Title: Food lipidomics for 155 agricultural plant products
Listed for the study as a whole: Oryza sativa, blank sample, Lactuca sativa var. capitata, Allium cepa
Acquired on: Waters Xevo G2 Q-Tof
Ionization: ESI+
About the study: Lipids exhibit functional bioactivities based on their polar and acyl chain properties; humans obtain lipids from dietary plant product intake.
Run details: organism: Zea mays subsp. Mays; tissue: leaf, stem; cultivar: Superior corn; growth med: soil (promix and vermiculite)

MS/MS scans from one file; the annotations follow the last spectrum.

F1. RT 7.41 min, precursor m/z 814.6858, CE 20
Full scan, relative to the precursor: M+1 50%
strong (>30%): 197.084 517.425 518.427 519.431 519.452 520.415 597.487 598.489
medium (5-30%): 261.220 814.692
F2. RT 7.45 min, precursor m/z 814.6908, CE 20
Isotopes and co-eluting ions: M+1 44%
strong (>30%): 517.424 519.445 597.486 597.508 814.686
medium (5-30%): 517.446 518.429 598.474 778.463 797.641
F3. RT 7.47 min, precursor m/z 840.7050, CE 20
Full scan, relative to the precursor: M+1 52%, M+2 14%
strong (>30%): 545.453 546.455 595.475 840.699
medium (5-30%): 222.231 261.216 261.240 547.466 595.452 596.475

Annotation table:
F1 (814.6858): Composition C51H92NO6+; not identified further. Likely class: Glycerolipids.
Assigned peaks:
197.084: C13H11NO+•
261.220: C18H29O+
517.425: C33H57O4+
519.431: C32H57NO4+•
520.415: C32H56O5+•
597.487: C39H65O4+
814.692: C51H92NO6+ (precursor)
F2 (814.6908): Level 3: TG 48:5 | C51H88O6 | [M+NH4]+.
Assigned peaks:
517.424: C33H57O4+
517.446: C30H61O6+
597.486: C39H65O4+
597.508: C36H69O6+
814.686: C51H92NO6+ (precursor)
F3 (840.7050): Level 3: TG 50:6 | C53H90O6 | [M+NH4]+.
Assigned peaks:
595.475: C39H63O4+
840.699: C53H94NO6+ (precursor)
